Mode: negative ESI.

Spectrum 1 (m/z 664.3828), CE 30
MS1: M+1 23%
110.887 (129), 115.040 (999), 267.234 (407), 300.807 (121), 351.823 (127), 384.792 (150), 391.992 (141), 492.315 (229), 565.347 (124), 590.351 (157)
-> Not annotated. It comes off at 3.0 min.

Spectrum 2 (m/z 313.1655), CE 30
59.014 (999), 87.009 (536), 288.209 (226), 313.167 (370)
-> Ion formula C16H25O6-; adduct and structure open. Estimated probability 0.97. It comes off at 3.0 min.
Peaks: 59.014 = C2H3O2-; 87.009 = C3H3O3-; 313.167 = precursor

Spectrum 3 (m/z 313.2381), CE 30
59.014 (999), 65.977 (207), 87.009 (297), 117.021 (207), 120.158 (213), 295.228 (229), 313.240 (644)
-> Ion formula C18H33O4-; adduct and structure open. Estimated probability 0.99. It comes off at 3.0 min.
Peaks: 59.014 = C2H3O2-; 87.009 = C3H3O3-; 295.228 = C18H31O3-; 313.240 = precursor

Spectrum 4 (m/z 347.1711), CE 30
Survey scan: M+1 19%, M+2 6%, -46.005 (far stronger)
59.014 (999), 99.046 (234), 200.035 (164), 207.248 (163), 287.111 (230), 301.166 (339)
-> Ion formula C16H27O8-; adduct and structure open. Estimated probability 0.98. It comes off at 3.0 min.
Peaks: 59.014 = C2H3O2-; 99.046 = C5H7O2-; 301.166 = C15H25O6-

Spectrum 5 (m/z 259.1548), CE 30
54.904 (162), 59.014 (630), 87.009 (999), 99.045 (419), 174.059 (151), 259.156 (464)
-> Ion formula C13H23O5-; adduct and structure open. Estimated probability 1.00. It comes off at 2.9 min.
Peaks: 59.014 = C2H3O2-; 87.009 = C3H3O3-; 99.045 = C5H7O2-; 259.156 = precursor

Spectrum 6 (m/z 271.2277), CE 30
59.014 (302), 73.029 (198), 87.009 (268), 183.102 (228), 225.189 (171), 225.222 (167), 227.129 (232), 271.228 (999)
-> Ion formula C16H31O3-; adduct and structure open. Estimated probability 0.98. It comes off at 3.0 min.
Peaks: 59.014 = C2H3O2-; 73.029 = C3H5O2-; 87.009 = C3H3O3-; 225.222 = C15H29O-; 271.228 = precursor

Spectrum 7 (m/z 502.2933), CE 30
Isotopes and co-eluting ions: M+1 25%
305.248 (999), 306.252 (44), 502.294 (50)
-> lysophosphatidylethanolamine; LPE 20:3; C25H46NO7P; [M-H]-. It comes off at 2.9 min.
Peaks: 305.248 = C20H33O2-; 502.294 = precursor

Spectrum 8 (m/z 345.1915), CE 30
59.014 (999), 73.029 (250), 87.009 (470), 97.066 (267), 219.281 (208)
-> Ion formula C17H29O7-; adduct and structure open. Estimated probability 0.99. It comes off at 2.9 min.
Peaks: 59.014 = C2H3O2-; 73.029 = C3H5O2-; 87.009 = C3H3O3-; 97.066 = C6H9O-

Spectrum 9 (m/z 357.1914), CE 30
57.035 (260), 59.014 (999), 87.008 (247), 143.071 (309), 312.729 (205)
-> Ion formula C18H29O7-; adduct and structure open. Estimated probability 0.94. It comes off at 3.0 min.
Peaks: 57.035 = C3H5O-; 59.014 = C2H3O2-; 87.008 = C3H3O3-; 143.071 = C7H11O3-

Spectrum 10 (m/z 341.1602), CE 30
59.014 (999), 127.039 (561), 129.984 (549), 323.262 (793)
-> Ion formula C17H25O7-; adduct and structure open. Estimated probability 0.92. It comes off at 3.0 min.
Peaks: 59.014 = C2H3O2-; 127.039 = C6H7O3-

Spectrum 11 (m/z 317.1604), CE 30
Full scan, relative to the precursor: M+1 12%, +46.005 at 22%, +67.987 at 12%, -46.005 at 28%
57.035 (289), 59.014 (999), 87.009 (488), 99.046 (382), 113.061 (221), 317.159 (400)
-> Ion formula C15H25O7-; adduct and structure open. Estimated probability 0.92. It comes off at 2.9 min.
Peaks: 57.035 = C3H5O-; 59.014 = C2H3O2-; 87.009 = C3H3O3-; 99.046 = C5H7O2-; 113.061 = C6H9O2-; 317.159 = precursor

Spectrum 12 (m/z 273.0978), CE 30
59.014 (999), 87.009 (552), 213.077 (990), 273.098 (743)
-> Ion formula C12H17O7-; adduct and structure open. Estimated probability 0.99. It comes off at 3.0 min.
Peaks: 59.014 = C2H3O2-; 87.009 = C3H3O3-; 213.077 = C10H13O5-; 273.098 = precursor

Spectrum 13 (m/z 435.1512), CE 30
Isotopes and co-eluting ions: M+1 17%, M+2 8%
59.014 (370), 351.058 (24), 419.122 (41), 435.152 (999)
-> No annotation. It comes off at 2.9 min.

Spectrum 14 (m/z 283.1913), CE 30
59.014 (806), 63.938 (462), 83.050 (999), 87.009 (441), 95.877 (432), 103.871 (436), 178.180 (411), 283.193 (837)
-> Ion formula C16H27O4-; adduct and structure open. Estimated probability 0.97. It comes off at 2.9 min.
Peaks: 59.014 = C2H3O2-; 83.050 = C5H7O-; 87.009 = C3H3O3-; 283.193 = precursor

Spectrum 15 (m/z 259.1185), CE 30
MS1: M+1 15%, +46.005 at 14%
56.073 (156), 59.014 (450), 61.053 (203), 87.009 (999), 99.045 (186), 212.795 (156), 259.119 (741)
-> Ion formula C12H19O6-; adduct and structure open. Estimated probability 1.00. It comes off at 2.9 min.
Peaks: 59.014 = C2H3O2-; 87.009 = C3H3O3-; 99.045 = C5H7O2-; 259.119 = precursor

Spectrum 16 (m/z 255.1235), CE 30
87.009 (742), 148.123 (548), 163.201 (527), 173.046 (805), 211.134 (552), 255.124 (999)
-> Ion formula C13H19O5-; adduct and structure open. Estimated probability 0.95. It comes off at 3.0 min.
Peaks: 87.009 = C3H3O3-; 173.046 = C7H9O5-; 211.134 = C12H19O3-; 255.124 = precursor
Candidates for C13H20O5 [M-H]-, with the chance of each: 9% Tricladic acid C, C=C(C(=O)O)C(=CCCCCCCCO)C(=O)O; 6% Tricladic acid B, C=C(C(=O)O)C(=CCCCCC(O)CC)C(=O)O; 6% Tricladic acid A, C=C(C(=O)O)C(=CCCCCCC(C)O)C(=O)O; 79% not listed

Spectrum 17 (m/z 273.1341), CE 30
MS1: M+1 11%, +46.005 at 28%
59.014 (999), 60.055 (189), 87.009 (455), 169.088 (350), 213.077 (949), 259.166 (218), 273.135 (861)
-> Ion formula C13H21O6-; adduct and structure open. Estimated probability 1.00. It comes off at 2.9 min.
Peaks: 59.014 = C2H3O2-; 87.009 = C3H3O3-; 169.088 = C9H13O3-; 213.077 = C10H13O5-; 273.135 = precursor

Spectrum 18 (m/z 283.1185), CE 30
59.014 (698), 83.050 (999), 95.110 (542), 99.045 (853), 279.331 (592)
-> Ion formula C14H19O6-; adduct and structure open. Estimated probability 0.98. It comes off at 3.0 min.
Peaks: 59.014 = C2H3O2-; 83.050 = C5H7O-; 99.045 = C5H7O2-

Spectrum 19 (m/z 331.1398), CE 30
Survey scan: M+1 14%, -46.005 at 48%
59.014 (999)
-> Ion formula C15H23O8-; adduct and structure open. Estimated probability 0.98. It comes off at 2.9 min.
Peaks: 59.014 = C2H3O2-

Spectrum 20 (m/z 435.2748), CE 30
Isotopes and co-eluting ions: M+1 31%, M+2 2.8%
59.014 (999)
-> Ion formula C25H39O6-; adduct and structure open. Estimated probability 0.95. It comes off at 3.0 min.
Peaks: 59.014 = C2H3O2-

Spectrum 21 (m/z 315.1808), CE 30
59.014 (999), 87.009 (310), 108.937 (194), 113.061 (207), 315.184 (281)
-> Ion formula C16H27O6-; adduct and structure open. Estimated probability 0.99. It comes off at 3.0 min.
Peaks: 59.014 = C2H3O2-; 87.009 = C3H3O3-; 113.061 = C6H9O2-; 315.184 = precursor

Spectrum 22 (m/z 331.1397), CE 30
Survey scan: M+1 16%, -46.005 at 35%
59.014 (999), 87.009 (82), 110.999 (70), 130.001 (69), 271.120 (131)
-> Ion formula C15H23O8-; adduct and structure open. Estimated probability 0.99. It comes off at 3.0 min.
Peaks: 59.014 = C2H3O2-; 87.009 = C3H3O3-

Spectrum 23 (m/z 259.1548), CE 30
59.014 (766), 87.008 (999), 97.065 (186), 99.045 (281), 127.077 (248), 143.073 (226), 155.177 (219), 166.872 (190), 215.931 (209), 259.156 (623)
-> Ion formula C13H23O5-; adduct and structure open. Estimated probability 0.99. It comes off at 3.0 min.
Peaks: 59.014 = C2H3O2-; 87.008 = C3H3O3-; 97.065 = C6H9O-; 99.045 = C5H7O2-; 127.077 = C7H11O2-; 259.156 = precursor

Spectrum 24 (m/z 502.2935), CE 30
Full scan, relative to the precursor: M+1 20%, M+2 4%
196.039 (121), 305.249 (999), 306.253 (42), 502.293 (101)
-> Fragments are those of a lysophosphatidylethanolamine. Mass fits LPE 20:3, C25H46NO7P, as [M-H]-. It comes off at 3.0 min.
Peaks: 196.039 = C5H11NO5P-; 305.249 = C20H33O2-; 502.293 = precursor

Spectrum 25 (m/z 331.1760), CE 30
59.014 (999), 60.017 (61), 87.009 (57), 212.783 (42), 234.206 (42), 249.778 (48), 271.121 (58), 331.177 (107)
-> Ion formula C16H27O7-; adduct and structure open. Estimated probability 0.98. It comes off at 2.9 min.
Peaks: 59.014 = C2H3O2-; 87.009 = C3H3O3-; 331.177 = precursor

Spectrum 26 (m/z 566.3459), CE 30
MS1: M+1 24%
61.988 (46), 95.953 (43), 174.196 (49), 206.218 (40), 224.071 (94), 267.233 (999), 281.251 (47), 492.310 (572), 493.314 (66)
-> Ion formula C27H53NO9P-; adduct and structure open. Estimated probability 1.00. It comes off at 3.0 min.
Peaks: 224.071 = C14H10NO2-; 267.233 = C17H31O2-; 492.310 = C24H47NO7P-

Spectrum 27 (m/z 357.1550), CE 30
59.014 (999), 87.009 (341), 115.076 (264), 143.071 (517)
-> Ion formula C17H25O8-; adduct and structure open. Estimated probability 0.94. It comes off at 3.0 min.
Peaks: 59.014 = C2H3O2-; 87.009 = C3H3O3-; 115.076 = C6H11O2-; 143.071 = C7H11O3-

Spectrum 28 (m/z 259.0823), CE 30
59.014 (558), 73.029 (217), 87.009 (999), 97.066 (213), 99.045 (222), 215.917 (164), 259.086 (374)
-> Ion formula C11H15O7-; adduct and structure open. Estimated probability 0.99. It comes off at 2.9 min.
Peaks: 59.014 = C2H3O2-; 73.029 = C3H5O2-; 87.009 = C3H3O3-; 97.066 = C6H9O-; 99.045 = C5H7O2-

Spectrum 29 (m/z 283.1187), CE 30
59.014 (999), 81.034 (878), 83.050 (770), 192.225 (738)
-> Ion formula C14H19O6-; adduct and structure open. Estimated probability 0.91. It comes off at 2.9 min.
Peaks: 59.014 = C2H3O2-; 81.034 = C5H5O-; 83.050 = C5H7O-

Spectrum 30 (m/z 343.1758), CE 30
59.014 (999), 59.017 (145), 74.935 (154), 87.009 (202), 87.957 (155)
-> Ion formula C17H27O7-; adduct and structure open. Estimated probability 0.98. It comes off at 2.9 min.
Peaks: 59.014 = C2H3O2-; 87.009 = C3H3O3-

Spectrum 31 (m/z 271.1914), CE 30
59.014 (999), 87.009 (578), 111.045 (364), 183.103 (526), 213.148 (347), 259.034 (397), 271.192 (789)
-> Ion formula C15H27O4-; adduct and structure open. Estimated probability 0.98. It comes off at 3.0 min.
Peaks: 59.014 = C2H3O2-; 87.009 = C3H3O3-; 111.045 = C6H7O2-; 183.103 = C10H15O3-; 271.192 = precursor

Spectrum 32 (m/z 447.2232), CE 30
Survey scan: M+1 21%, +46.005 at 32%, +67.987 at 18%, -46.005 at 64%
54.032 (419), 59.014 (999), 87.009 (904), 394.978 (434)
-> Ion formula C21H35O10-; adduct and structure open. Estimated probability 0.92. It comes off at 2.9 min.
Peaks: 59.014 = C2H3O2-; 87.009 = C3H3O3-

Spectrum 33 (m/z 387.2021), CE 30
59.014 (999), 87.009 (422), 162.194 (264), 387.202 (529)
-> Ion formula C19H31O8-; adduct and structure open. Estimated probability 0.94. It comes off at 3.0 min.
Peaks: 59.014 = C2H3O2-; 87.009 = C3H3O3-; 387.202 = precursor

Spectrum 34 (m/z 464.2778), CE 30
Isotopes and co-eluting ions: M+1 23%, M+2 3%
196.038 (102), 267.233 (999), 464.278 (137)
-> Fragments are those of a lysophosphatidylethanolamine. Mass fits LPE 17:1, C22H44NO7P, as [M-H]-. The chain is known only by its carbons and double bonds. It comes off at 3.0 min.
Peaks: 196.038 = C5H11NO5P-; 267.233 = C17H31O2-; 464.278 = precursor

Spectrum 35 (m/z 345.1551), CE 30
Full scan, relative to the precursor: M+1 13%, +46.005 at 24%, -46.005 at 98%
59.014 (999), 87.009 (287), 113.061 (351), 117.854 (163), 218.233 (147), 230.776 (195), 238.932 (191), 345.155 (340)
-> Ion formula C16H25O8-; adduct and structure open. Estimated probability 0.97. It comes off at 2.9 min.
Peaks: 59.014 = C2H3O2-; 87.009 = C3H3O3-; 113.061 = C6H9O2-; 345.155 = precursor

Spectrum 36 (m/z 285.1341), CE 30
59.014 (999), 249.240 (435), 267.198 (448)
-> Ion formula C14H21O6-; adduct and structure open. Estimated probability 0.95. It comes off at 2.9 min.
Peaks: 59.014 = C2H3O2-

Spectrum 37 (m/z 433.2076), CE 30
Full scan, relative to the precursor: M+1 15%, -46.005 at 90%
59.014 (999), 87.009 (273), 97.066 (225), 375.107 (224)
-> Ion formula C20H33O10-; adduct and structure open. Estimated probability 0.90. It comes off at 2.9 min.
Peaks: 59.014 = C2H3O2-; 87.009 = C3H3O3-; 97.066 = C6H9O-

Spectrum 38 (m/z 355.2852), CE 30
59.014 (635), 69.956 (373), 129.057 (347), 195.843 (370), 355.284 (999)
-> Ion formula C21H39O4-; adduct and structure open. Estimated probability 0.93. It comes off at 3.0 min.
Peaks: 59.014 = C2H3O2-; 129.057 = C6H9O3-; 355.284 = precursor

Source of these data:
Species: Caenorhabditis elegans
Instrument: Thermo Orbitrap ID-X Tribrid
Method: negative mode lipidomics, C18
Medium: NGM plates with OP50, 51 mM NaCl
Genotype: wild type
Material: whole worms (day 1 adults)
Time: day 1 adult
Sample: sample source: C.Elegans tissue
Project: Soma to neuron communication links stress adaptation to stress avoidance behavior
